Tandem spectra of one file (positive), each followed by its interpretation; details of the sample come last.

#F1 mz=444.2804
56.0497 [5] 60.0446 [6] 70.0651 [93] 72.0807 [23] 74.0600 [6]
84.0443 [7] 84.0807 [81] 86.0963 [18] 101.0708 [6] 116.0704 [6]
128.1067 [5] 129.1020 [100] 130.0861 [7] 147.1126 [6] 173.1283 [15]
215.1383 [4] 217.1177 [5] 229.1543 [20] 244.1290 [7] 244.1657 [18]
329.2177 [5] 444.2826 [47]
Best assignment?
C20H38N5O6+; most likely C20H37N5O6 as [M+H]+. No structure assigned. (p = 0.96). Elutes at 37 s.
Assigned peaks: 444.2826 C20H38N5O6+ precursor; 329.2177 C15H29N4O4+ (loss of C5H9NO2); 244.1657 C11H22N3O3+; 244.1290 C10H18N3O4+; 229.1543 C11H21N2O3+; 217.1177 C9H17N2O4+; 215.1383 C10H19N2O3+; 173.1283 C8H17N2O2+; 147.1126 C6H15N2O2+; 130.0861 C6H12NO2+; 129.1020 C6H13N2O+; 128.1067 C7H14NO+; 116.0704 C5H10NO2+; 101.0708 C4H9N2O+; 86.0963 C5H12N+; 84.0807 C5H10N+; 84.0443 C4H6NO+; 74.0600 C3H8NO+; 72.0807 C4H10N+; 70.0651 C4H8N+; 60.0446 C2H6NO+; 56.0497 C3H6N+

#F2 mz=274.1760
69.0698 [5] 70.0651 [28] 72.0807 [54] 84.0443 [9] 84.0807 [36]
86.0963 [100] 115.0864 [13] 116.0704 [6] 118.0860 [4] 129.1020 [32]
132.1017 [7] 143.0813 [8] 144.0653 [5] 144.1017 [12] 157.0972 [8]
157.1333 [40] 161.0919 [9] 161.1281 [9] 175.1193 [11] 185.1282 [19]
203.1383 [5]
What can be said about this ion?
C12H24N3O4+; most likely C12H23N3O4 as [M+H]+. No structure assigned. Likely class: Polypeptides. (p = 0.97). Elutes at 38 s.
Structure candidates for C12H23N3O4 [M+H]+, most likely first: Ile-Ala-Ala, CCC(C)C(N)C(=O)NC(C)C(=O)NC(C)C(=O)O: 15%; Leu-Ala-Ala, CC(C)CC(N)C(=O)NC(C)C(=O)NC(C)C(=O)O: 11%; none of these: 74%
Assigned peaks: 203.1383 C9H19N2O3+ (loss of C3H5NO); 185.1282 C9H17N2O2+ (loss of C3H7NO2); 161.1281 C7H17N2O2+ (loss of C5H7NO2); 161.0919 C6H13N2O3+ (loss of C6H11NO); 157.1333 C8H17N2O+ (loss of C4H7NO3); 157.0972 C7H13N2O2+ (loss of C5H11NO2); 144.1017 C7H14NO2+ (loss of C5H10N2O2); 144.0653 C6H10NO3+ (loss of C6H14N2O); 143.0813 C6H11N2O2+ (loss of C6H13NO2); 132.1017 C6H14NO2+ (loss of C6H10N2O2); 129.1020 C6H13N2O+ (loss of C6H11NO3); 118.0860 C5H12NO2+ (loss of C7H12N2O2); 116.0704 C5H10NO2+ (loss of C7H14N2O2); 115.0864 C5H11N2O+ (loss of C7H13NO3); 86.0963 C5H12N+ (loss of C7H12N2O4); 84.0807 C5H10N+ (loss of C7H14N2O4); 84.0443 C4H6NO+ (loss of C8H18N2O3); 72.0807 C4H10N+; 70.0651 C4H8N+; 69.0698 C5H9+

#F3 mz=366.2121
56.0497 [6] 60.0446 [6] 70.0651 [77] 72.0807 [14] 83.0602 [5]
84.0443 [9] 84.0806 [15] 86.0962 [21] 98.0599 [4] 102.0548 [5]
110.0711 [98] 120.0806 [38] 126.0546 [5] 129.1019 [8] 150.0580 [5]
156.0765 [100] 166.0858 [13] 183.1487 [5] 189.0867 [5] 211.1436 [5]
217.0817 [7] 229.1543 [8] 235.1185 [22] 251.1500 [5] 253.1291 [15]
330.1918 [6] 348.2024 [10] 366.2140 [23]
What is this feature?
C17H28N5O4+; most likely C17H27N5O4 as [M+H]+. No structure assigned. (p = 0.96). Elutes at 38 s.
Structure candidates for C17H27N5O4 [M+H]+, most likely first: CC(C)CC(N)C(=O)N1CCCC1C(=O)NC(Cc1cnc[nH]1)C(=O)O: 49%; CCC(C)C(N)C(=O)N1CCCC1C(=O)NC(Cc1cnc[nH]1)C(=O)O: 6%; none of these: 45%
Assigned peaks: 366.2140 C17H28N5O4+ precursor; 348.2024 C17H26N5O3+ (loss of H2O); 330.1918 C17H24N5O2+ (loss of 2 H2O); 253.1291 C11H17N4O3+ (loss of C6H11NO); 251.1500 C12H19N4O2+ (loss of C5H9NO2); 235.1185 C11H15N4O2+ (loss of C6H13NO2); 229.1543 C11H21N2O3+ (loss of C6H7N3O); 211.1436 C11H19N2O2+ (loss of C6H9N3O2); 189.0867 C7H13N2O4+ (loss of C10H15N3); 183.1487 C10H19N2O+ (loss of C7H9N3O3); 166.0858 C9H12NO2+; 156.0765 C6H10N3O2+; 129.1019 C6H13N2O+; 126.0546 C6H8NO2+; 120.0806 C8H10N+; 110.0711 C5H8N3+; 102.0548 C4H8NO2+; 98.0599 C5H8NO+; 86.0962 C5H12N+; 84.0806 C5H10N+; 84.0443 C4H6NO+; 83.0602 C4H7N2+; 72.0807 C4H10N+; 70.0651 C4H8N+; 60.0446 C2H6NO+; 56.0497 C3H6N+

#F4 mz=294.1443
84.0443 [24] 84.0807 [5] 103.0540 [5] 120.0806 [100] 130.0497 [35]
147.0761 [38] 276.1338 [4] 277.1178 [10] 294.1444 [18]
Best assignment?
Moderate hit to Phe-Gln, c1(CC(N)C(=O)NC(CCC(N)=O)C(=O)O)ccccc1; C14H19N3O4 as [M+H]+. The formula is firmer than the structure. Elutes at 38 s.
Assigned peaks: 294.1444 C14H20N3O4+ precursor; 277.1178 C14H17N2O4+ (loss of NH3); 276.1338 C14H18N3O3+ (loss of H2O); 147.0761 C5H11N2O3+ (loss of C9H9NO); 130.0497 C5H8NO3+ (loss of C9H12N2O); 120.0806 C8H10N+ (loss of C6H10N2O4); 84.0807 C5H10N+; 84.0443 C4H6NO+

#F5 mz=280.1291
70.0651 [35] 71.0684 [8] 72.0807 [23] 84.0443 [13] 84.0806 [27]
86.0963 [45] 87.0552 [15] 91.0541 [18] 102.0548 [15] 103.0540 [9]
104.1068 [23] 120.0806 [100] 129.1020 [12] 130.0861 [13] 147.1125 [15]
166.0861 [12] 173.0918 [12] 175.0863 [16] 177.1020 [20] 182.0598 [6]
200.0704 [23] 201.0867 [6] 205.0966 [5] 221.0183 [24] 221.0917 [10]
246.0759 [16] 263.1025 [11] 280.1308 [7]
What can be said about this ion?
Tentative: asparaginyl-phenylalanine (C13H17N3O4, [M+H]+), NC(=O)CC(N)C(=O)NC(Cc1ccccc1)C(=O)O, or a close isomer. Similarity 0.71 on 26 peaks. Elutes at 39 s.
Assigned peaks: 280.1308 C13H18N3O4+ precursor; 263.1025 C13H15N2O4+ (loss of NH3); 221.0917 C11H13N2O3+ (loss of C2H5NO); 200.0704 C12H10NO2+ (loss of CH8N2O2); 182.0598 C12H8NO+ (loss of CH10N2O3); 177.1020 C10H13N2O+ (loss of C3H5NO3); 175.0863 C10H11N2O+ (loss of C3H7NO3); 166.0861 C9H12NO2+ (loss of C4H6N2O2); 130.0861 C6H12NO2+ (loss of C7H6N2O2); 120.0806 C8H10N+ (loss of C5H8N2O4); 103.0540 C8H7+ (loss of C5H11N3O4); 91.0541 C7H7+ (loss of C6H11N3O4); 87.0552 C3H7N2O+ (loss of C10H11NO3); 86.0963 C5H12N+ (loss of C8H6N2O4); 84.0806 C5H10N+ (loss of C8H8N2O4); 72.0807 C4H10N+; 70.0651 C4H8N+

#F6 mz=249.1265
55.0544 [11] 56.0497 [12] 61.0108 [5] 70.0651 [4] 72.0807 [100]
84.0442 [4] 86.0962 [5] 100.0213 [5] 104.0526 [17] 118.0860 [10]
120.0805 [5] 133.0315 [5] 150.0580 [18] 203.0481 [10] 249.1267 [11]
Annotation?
C10H20N2O3S, [M+H]+: CSCCC(NC(=O)C(N)C(C)C)C(=O)O or an isomer (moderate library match). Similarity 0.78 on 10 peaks. Elutes at 40 s.
Assigned peaks: 249.1267 C10H21N2O3S+ precursor; 150.0580 C5H12NO2S+ (loss of C5H9NO); 133.0315 C5H9O2S+ (loss of C5H12N2O); 104.0526 C4H10NS+ (loss of C6H11NO3); 86.0962 C5H12N+ (loss of C5H9NO3S); 84.0442 C4H6NO+ (loss of C6H15NO2S); 72.0807 C4H10N+ (loss of C6H11NO3S); 70.0651 C4H8N+ (loss of C6H13NO3S); 56.0497 C3H6N+ (loss of C7H15NO3S); 55.0544 C4H7+ (loss of C6H14N2O3S)

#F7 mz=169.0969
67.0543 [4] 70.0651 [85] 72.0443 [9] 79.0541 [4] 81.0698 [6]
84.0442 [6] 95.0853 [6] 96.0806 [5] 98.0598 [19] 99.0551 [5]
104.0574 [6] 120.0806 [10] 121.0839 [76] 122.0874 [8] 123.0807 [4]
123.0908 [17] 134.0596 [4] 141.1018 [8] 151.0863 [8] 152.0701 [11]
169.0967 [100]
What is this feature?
Ion formula C8H13N2O2+; adduct and structure open. (p = 0.99). Elutes at 40 s.
Structure candidates for C8H12N2O2 [M+H]+, most likely first: Cyclo(-Ala-Pro), CC1N=C(O)C2CCCN2C1=O: 48%; none of these: 52%
Assigned peaks: 169.0967 C8H13N2O2+ precursor; 152.0701 C8H10NO2+ (loss of NH3); 151.0863 C8H11N2O+ (loss of H2O); 141.1018 C7H13N2O+ (loss of CO); 134.0596 C8H8NO+ (loss of H2O + NH3); 123.0908 C7H11N2+ (loss of CH2O2); 99.0551 C4H7N2O+ (loss of C4H6O); 98.0598 C5H8NO+ (loss of C3H5NO); 96.0806 C6H10N+ (loss of C2H3NO2); 95.0853 C7H11+ (loss of CH2N2O2); 84.0442 C4H6NO+ (loss of C4H7NO); 81.0698 C6H9+ (loss of C2H4N2O2); 79.0541 C6H7+ (loss of C2H6N2O2); 72.0443 C3H6NO+ (loss of C5H7NO); 70.0651 C4H8N+ (loss of C4H5NO2); 67.0543 C5H7+ (loss of C3H6N2O2)

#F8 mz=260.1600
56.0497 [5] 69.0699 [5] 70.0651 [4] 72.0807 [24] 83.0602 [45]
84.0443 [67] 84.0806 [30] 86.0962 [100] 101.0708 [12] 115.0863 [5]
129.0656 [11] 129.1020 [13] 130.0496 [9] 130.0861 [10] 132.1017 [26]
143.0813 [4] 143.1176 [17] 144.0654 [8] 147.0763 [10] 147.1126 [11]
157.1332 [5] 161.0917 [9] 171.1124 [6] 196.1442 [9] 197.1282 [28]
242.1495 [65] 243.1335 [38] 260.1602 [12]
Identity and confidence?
C11H22N3O4+; most likely C11H21N3O4 as [M+H]+. No structure assigned. (p = 0.96). Elutes at 40 s.
Structure candidates for C11H21N3O4 [M+H]+, most likely first: Gln-Ile, CCC(C)C(NC(=O)C(N)CCC(N)=O)C(=O)O: 13%; Gln-Leu, CC(C)CC(NC(=O)C(N)CCC(N)=O)C(=O)O: 4%; none of these: 83%
Assigned peaks: 260.1602 C11H22N3O4+ precursor; 243.1335 C11H19N2O4+ (loss of NH3); 242.1495 C11H20N3O3+ (loss of H2O); 197.1282 C10H17N2O2+ (loss of CH5NO2); 196.1442 C10H18N3O+ (loss of CH2O2 + H2O); 171.1124 C8H15N2O2+ (loss of C3H7NO2); 161.0917 C6H13N2O3+ (loss of C5H9NO); 157.1332 C8H17N2O+ (loss of C3H5NO3); 147.1126 C6H15N2O2+ (loss of C5H7NO2); 147.0763 C5H11N2O3+ (loss of C6H11NO); 144.0654 C6H10NO3+ (loss of C5H12N2O); 143.1176 C7H15N2O+ (loss of C4H7NO3); 143.0813 C6H11N2O2+ (loss of C5H11NO2); 132.1017 C6H14NO2+ (loss of C5H8N2O2); 130.0861 C6H12NO2+ (loss of C5H10N2O2); 130.0496 C5H8NO3+ (loss of C6H14N2O); 129.1020 C6H13N2O+ (loss of C5H9NO3); 129.0656 C5H9N2O2+ (loss of C6H13NO2); 115.0863 C5H11N2O+ (loss of C6H11NO3); 101.0708 C4H9N2O+ (loss of C7H13NO3); 86.0962 C5H12N+ (loss of C6H10N2O4); 84.0806 C5H10N+ (loss of C6H12N2O4); 84.0443 C4H6NO+ (loss of C7H16N2O3); 83.0602 C4H7N2+ (loss of C7H15NO4); 72.0807 C4H10N+ (loss of C7H12N2O4); 70.0651 C4H8N+ (loss of C7H14N2O4); 69.0699 C5H9+ (loss of C6H13N3O4); 56.0497 C3H6N+

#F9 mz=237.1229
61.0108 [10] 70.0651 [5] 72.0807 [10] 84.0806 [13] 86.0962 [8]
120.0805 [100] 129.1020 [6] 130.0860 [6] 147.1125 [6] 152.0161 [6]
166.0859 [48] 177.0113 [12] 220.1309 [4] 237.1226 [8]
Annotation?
C12H17N2O3+; most likely C12H16N2O3 as [M+H]+. No structure assigned. (p = 0.95). Elutes at 41 s.
Structure candidates for C12H16N2O3 [M+H]+, most likely first: Ala-phe, CC(N)C(=O)NC(Cc1ccccc1)C(=O)O: 26%; beta-Ala-Phe, NCCC(=O)NC(Cc1ccccc1)C(=O)O: 5%; 2-[[2-(methylamino)acetyl]amino]-3-phenylpropanoic acid, CNCC(=O)NC(Cc1ccccc1)C(=O)O (in silico): 3%; none of these: 66%
Assigned peaks: 237.1226 C12H17N2O3+ precursor; 166.0859 C9H12NO2+ (loss of C3H5NO); 130.0860 C6H12NO2+ (loss of C6H5NO); 129.1020 C6H13N2O+ (loss of C6H4O2); 120.0805 C8H10N+ (loss of C4H7NO3); 86.0962 C5H12N+ (loss of C7H5NO3); 84.0806 C5H10N+ (loss of C7H7NO3); 72.0807 C4H10N+ (loss of C8H7NO3); 70.0651 C4H8N+ (loss of C8H9NO3)

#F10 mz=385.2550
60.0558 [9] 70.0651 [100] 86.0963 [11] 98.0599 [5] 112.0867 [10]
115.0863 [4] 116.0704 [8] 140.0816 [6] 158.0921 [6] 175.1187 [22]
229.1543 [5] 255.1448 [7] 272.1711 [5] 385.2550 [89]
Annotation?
C17H33N6O4+; most likely C17H32N6O4 as [M+H]+. No structure assigned. (p = 1.00). Elutes at 41 s.
Structure candidates for C17H32N6O4 [M+H]+, most likely first: leucylprolylarginine, CC(C)CC(N)C(=O)N1CCCC1C(=O)NC(CCCN=C(N)N)C(=O)O: 18%; Ile-Pro-Arg, CCC(C)C(N)C(=O)N1CCCC1C(=O)NC(CCCN=C(N)N)C(=O)O: 12%; none of these: 70%
Assigned peaks: 385.2550 C17H33N6O4+ precursor; 272.1711 C11H22N5O3+ (loss of C6H11NO); 255.1448 C11H19N4O3+ (loss of C6H14N2O); 229.1543 C11H21N2O3+ (loss of C6H12N4O); 175.1187 C6H15N4O2+; 158.0921 C6H12N3O2+; 140.0816 C6H10N3O+; 116.0704 C5H10NO2+; 115.0863 C5H11N2O+; 112.0867 C5H10N3+; 98.0599 C5H8NO+; 86.0963 C5H12N+; 70.0651 C4H8N+

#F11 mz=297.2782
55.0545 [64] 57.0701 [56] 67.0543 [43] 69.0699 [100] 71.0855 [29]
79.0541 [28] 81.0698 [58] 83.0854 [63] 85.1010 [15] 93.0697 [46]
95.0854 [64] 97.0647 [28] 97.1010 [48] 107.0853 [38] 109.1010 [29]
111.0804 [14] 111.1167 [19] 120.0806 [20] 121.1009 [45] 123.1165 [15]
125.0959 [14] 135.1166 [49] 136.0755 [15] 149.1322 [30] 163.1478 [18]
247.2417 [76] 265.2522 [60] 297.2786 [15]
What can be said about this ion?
Level 4: C19H36O2 | [M+H]+. Elutes at 42 s.
Assigned peaks: 297.2786 C19H37O2+ precursor; 265.2522 C18H33O+ (loss of CH4O); 247.2417 C18H31+ (loss of CH6O2); 163.1478 C12H19+ (loss of C7H18O2); 149.1322 C11H17+ (loss of C8H20O2); 135.1166 C10H15+ (loss of C9H22O2); 125.0959 C8H13O+ (loss of C11H24O); 123.1165 C9H15+ (loss of C10H22O2); 121.1009 C9H13+ (loss of C10H24O2); 111.1167 C8H15+ (loss of C11H22O2); 111.0804 C7H11O+ (loss of C12H26O); 109.1010 C8H13+ (loss of C11H24O2); 107.0853 C8H11+ (loss of C11H26O2); 97.1010 C7H13+; 97.0647 C6H9O+; 95.0854 C7H11+; 93.0697 C7H9+; 85.1010 C6H13+; 83.0854 C6H11+; 81.0698 C6H9+; 79.0541 C6H7+; 71.0855 C5H11+; 69.0699 C5H9+; 67.0543 C5H7+; 57.0701 C4H9+; 55.0545 C4H7+

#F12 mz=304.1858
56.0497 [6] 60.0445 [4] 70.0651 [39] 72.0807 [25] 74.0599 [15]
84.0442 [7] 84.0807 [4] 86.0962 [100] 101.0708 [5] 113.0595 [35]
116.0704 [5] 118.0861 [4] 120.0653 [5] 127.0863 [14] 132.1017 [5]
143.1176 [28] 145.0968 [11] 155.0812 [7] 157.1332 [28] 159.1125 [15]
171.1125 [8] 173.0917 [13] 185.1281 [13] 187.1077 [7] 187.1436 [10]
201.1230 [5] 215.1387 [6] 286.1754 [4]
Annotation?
C13H26N3O5+; most likely C13H25N3O5 as [M+H]+. No structure assigned. (p = 0.72). Elutes at 42 s.
Assigned peaks: 286.1754 C13H24N3O4+ (loss of H2O); 215.1387 C10H19N2O3+ (loss of C3H7NO2); 201.1230 C9H17N2O3+ (loss of C4H9NO2); 187.1436 C9H19N2O2+ (loss of C4H7NO3); 187.1077 C8H15N2O3+ (loss of C5H11NO2); 185.1281 C9H17N2O2+ (loss of C4H9NO3); 173.0917 C7H13N2O3+ (loss of C6H13NO2); 171.1125 C8H15N2O2+ (loss of C5H11NO3); 159.1125 C7H15N2O2+ (loss of C6H11NO3); 157.1332 C8H17N2O+ (loss of C5H9NO4); 155.0812 C7H11N2O2+ (loss of C6H15NO3); 145.0968 C6H13N2O2+ (loss of C7H13NO3); 143.1176 C7H15N2O+ (loss of C6H11NO4); 132.1017 C6H14NO2+ (loss of C7H12N2O3); 127.0863 C6H11N2O+ (loss of C7H15NO4); 120.0653 C4H10NO3+ (loss of C9H16N2O2); 118.0861 C5H12NO2+ (loss of C8H14N2O3); 116.0704 C5H10NO2+ (loss of C8H16N2O3); 113.0595 C6H9O2+ (loss of C7H17N3O3); 101.0708 C4H9N2O+; 86.0962 C5H12N+; 84.0807 C5H10N+; 84.0442 C4H6NO+; 74.0599 C3H8NO+; 72.0807 C4H10N+; 70.0651 C4H8N+; 60.0445 C2H6NO+; 56.0497 C3H6N+

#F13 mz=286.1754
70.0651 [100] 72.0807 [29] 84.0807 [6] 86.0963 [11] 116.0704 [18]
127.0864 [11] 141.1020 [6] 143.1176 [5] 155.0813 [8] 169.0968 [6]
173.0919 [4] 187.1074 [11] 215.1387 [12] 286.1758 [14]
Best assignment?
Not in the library, but it fragments like Val-pro-pro (CC(C)C(N)C(=O)N1CCCC1C(=O)N1CCCC1C(=O)O) offset by -26.0157 = -C2H2. Formula C13H23N3O4, [M+H]+. Treat the relationship as a lead only. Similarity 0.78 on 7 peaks. Elutes at 43 s.
Assigned peaks: 286.1758 C13H24N3O4+ precursor; 187.1074 C8H15N2O3+ (loss of C5H9NO); 143.1176 C7H15N2O+ (loss of C6H9NO3); 116.0704 C5H10NO2+ (loss of C8H14N2O2); 72.0807 C4H10N+; 70.0651 C4H8N+

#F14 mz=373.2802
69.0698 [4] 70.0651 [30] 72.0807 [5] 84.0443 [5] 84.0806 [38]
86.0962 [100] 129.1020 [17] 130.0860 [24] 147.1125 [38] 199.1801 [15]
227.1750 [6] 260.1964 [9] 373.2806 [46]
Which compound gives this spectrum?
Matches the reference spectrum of isoleucylisoleucyllysine. Formula C18H36N4O4, ion [M+H]+, structure CCC(C)C(N)C(=O)NC(C(=O)NC(CCCCN)C(=O)O)C(C)CC. Stereochemistry is not determined. Elutes at 43 s.
Assigned peaks: 373.2806 C18H37N4O4+ precursor; 260.1964 C12H26N3O3+ (loss of C6H11NO); 227.1750 C12H23N2O2+ (loss of C6H14N2O2); 199.1801 C11H23N2O+ (loss of C7H14N2O3); 147.1125 C6H15N2O2+; 130.0860 C6H12NO2+; 129.1020 C6H13N2O+; 86.0962 C5H12N+; 84.0806 C5H10N+; 84.0443 C4H6NO+; 72.0807 C4H10N+; 70.0651 C4H8N+

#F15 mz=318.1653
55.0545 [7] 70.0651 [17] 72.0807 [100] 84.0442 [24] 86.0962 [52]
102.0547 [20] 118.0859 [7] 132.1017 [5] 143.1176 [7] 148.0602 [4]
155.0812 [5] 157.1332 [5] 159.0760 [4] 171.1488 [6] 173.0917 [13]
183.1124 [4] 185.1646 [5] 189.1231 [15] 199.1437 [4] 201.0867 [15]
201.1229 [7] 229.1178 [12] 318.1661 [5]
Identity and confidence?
C13H24N3O6+; most likely C13H23N3O6 as [M+H]+. No structure assigned. (p = 0.97). Elutes at 44 s.
Structure candidates for C13H23N3O6 [M+H]+, most likely first: Ala-Val-Glu, CC(N)C(=O)NC(C(=O)NC(CCC(=O)O)C(=O)O)C(C)C: 9%; Val-Ala-Glu, CC(NC(=O)C(N)C(C)C)C(=O)NC(CCC(=O)O)C(=O)O: 7%; Gly-Ile-Glu, CCC(C)C(NC(=O)CN)C(=O)NC(CCC(=O)O)C(=O)O: 3%; none of these: 81%
Assigned peaks: 318.1661 C13H24N3O6+ precursor; 229.1178 C10H17N2O4+ (loss of C3H7NO2); 201.1229 C9H17N2O3+ (loss of C4H7NO3); 201.0867 C8H13N2O4+ (loss of C5H11NO2); 199.1437 C10H19N2O2+ (loss of C3H5NO4); 189.1231 C8H17N2O3+ (loss of C5H7NO3); 185.1646 C10H21N2O+ (loss of C3H3NO5); 183.1124 C9H15N2O2+ (loss of C4H9NO4); 173.0917 C7H13N2O3+ (loss of C6H11NO3); 171.1488 C9H19N2O+ (loss of C4H5NO5); 159.0760 C6H11N2O3+ (loss of C7H13NO3); 157.1332 C8H17N2O+ (loss of C5H7NO5); 155.0812 C7H11N2O2+ (loss of C6H13NO4); 148.0602 C5H10NO4+ (loss of C8H14N2O2); 143.1176 C7H15N2O+ (loss of C6H9NO5); 132.1017 C6H14NO2+ (loss of C7H10N2O4); 118.0859 C5H12NO2+; 102.0547 C4H8NO2+; 86.0962 C5H12N+; 84.0442 C4H6NO+; 72.0807 C4H10N+; 70.0651 C4H8N+; 55.0545 C4H7+

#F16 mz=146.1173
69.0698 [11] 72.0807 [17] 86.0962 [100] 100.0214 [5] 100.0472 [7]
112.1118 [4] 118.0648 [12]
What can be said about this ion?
Ion formula C7H16NO2+; adduct and structure open. Likely class: Carboxylic acids and derivatives. (p = 1.00). Elutes at 44 s.
Assigned peaks: 86.0962 C5H12N+ (loss of C2H4O2); 72.0807 C4H10N+ (loss of C3H6O2); 69.0698 C5H9+ (loss of C2H7NO2)

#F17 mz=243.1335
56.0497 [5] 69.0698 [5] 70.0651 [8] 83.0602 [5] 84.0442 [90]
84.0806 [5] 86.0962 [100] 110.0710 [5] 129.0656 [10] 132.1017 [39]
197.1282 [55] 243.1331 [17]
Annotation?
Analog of Pyroglutamylvaline (CC(C)C(NC(=O)C1CCC(=O)N1)C(=O)O); mass difference +14.0157, +CH2. So [M+H]+ of C11H18N2O4. Most simply one more CH2 (methylated form or homolog), position undetermined. Treat the relationship as a lead only. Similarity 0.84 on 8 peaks. Elutes at 46 s.
Assigned peaks: 243.1331 C11H19N2O4+ precursor; 197.1282 C10H17N2O2+ (loss of CH2O2); 132.1017 C6H14NO2+ (loss of C5H5NO2); 129.0656 C5H9N2O2+ (loss of C6H10O2); 86.0962 C5H12N+ (loss of C6H7NO4); 84.0806 C5H10N+ (loss of C6H9NO4); 84.0442 C4H6NO+ (loss of C7H13NO3); 70.0651 C4H8N+ (loss of C7H11NO4); 69.0698 C5H9+ (loss of C6H10N2O4); 56.0497 C3H6N+ (loss of C8H13NO4)

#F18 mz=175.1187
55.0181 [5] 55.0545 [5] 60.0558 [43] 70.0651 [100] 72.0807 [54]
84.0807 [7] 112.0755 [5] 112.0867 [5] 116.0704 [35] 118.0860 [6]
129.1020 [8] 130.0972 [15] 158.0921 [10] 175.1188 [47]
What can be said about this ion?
C6H14N4O2, seen as [M+H]+. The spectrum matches Arginine, N=C(N)NCCCC(N)C(=O)O (MSI level 2). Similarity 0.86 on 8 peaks. Elutes at 47 s.
Assigned peaks: 175.1188 C6H15N4O2+ precursor; 158.0921 C6H12N3O2+ (loss of NH3); 130.0972 C5H12N3O+ (loss of CH3NO); 116.0704 C5H10NO2+ (piece *CCCC(N)C(=O)O); 112.0867 C5H10N3+ (loss of CH5NO2); 72.0807 C4H10N+ (loss of C2H5N3O2); 70.0651 C4H8N+ (loss of C2H7N3O2)

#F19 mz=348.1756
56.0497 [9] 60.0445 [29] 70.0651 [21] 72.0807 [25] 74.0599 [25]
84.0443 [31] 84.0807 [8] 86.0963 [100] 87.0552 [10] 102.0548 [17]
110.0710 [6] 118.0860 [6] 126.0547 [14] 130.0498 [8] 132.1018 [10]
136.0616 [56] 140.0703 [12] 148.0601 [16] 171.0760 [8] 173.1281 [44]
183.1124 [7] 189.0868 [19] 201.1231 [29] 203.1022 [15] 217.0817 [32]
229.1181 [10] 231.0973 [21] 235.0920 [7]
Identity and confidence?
C14H26N3O7+; most likely C14H25N3O7 as [M+H]+. No structure assigned. (p = 0.97). Elutes at 47 s.
Structure candidates for C14H25N3O7 [M+H]+, most likely first: Leu-Ser-Glu, CC(C)CC(N)C(=O)NC(CO)C(=O)NC(CCC(=O)O)C(=O)O: 14%; none of these: 86%
Assigned peaks: 235.0920 C8H15N2O6+ (loss of C6H11NO); 231.0973 C9H15N2O5+ (loss of C5H11NO2); 229.1181 C10H17N2O4+ (loss of C4H9NO3); 217.0817 C8H13N2O5+ (loss of C6H13NO2); 203.1022 C8H15N2O4+ (loss of C6H11NO3); 201.1231 C9H17N2O3+ (loss of C5H9NO4); 189.0868 C7H13N2O4+ (loss of C7H13NO3); 183.1124 C9H15N2O2+ (loss of C5H11NO5); 173.1281 C8H17N2O2+ (loss of C6H9NO5); 171.0760 C7H11N2O3+ (loss of C7H15NO4); 148.0601 C5H10NO4+; 140.0703 C7H10NO2+; 132.1018 C6H14NO2+; 130.0498 C5H8NO3+; 126.0547 C6H8NO2+; 118.0860 C5H12NO2+; 110.0710 C5H8N3+; 102.0548 C4H8NO2+; 87.0552 C3H7N2O+; 86.0963 C5H12N+; 84.0807 C5H10N+; 84.0443 C4H6NO+; 74.0599 C3H8NO+; 72.0807 C4H10N+; 70.0651 C4H8N+; 60.0445 C2H6NO+; 56.0497 C3H6N+

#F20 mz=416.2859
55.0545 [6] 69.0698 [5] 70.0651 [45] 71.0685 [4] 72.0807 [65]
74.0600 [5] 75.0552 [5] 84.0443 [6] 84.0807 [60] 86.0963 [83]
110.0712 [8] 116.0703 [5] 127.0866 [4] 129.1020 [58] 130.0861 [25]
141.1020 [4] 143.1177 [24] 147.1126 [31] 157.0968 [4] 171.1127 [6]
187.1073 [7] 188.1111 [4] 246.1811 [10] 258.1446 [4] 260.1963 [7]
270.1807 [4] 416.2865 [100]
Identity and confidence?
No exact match. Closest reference: leucylvalyllysine, CC(C)CC(N)C(=O)NC(C(=O)NC(CCCCN)C(=O)O)C(C)C ([M+H]+ 359.2653), shifted by +57.0215 (+C2H3NO). Ion C19H38N5O5+, neutral C19H37N5O5. The scaffold is a hypothesis. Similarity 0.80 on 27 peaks. Elutes at 47 s.
Assigned peaks: 416.2865 C19H38N5O5+ precursor; 270.1807 C13H24N3O3+ (loss of C6H14N2O2); 260.1963 C12H26N3O3+ (loss of C7H12N2O2); 246.1811 C11H24N3O3+ (loss of C8H14N2O2); 187.1073 C8H15N2O3+; 147.1126 C6H15N2O2+; 143.1177 C7H15N2O+; 141.1020 C7H13N2O+; 130.0861 C6H12NO2+; 129.1020 C6H13N2O+; 127.0866 C6H11N2O+; 116.0703 C5H10NO2+; 110.0712 C5H8N3+; 86.0963 C5H12N+; 84.0807 C5H10N+; 84.0443 C4H6NO+; 72.0807 C4H10N+; 70.0651 C4H8N+

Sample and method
Source: Mus musculus
Acquired on: Q Exactive
This injection: time: 89 days; health: Chagas disease (infected); method: C8 reverse phase, positive ESI, Q Exactive Plus, ddMS2; stomach position: left; material: stomach tissue
Dataset: Mice GIMap Stomach Positive
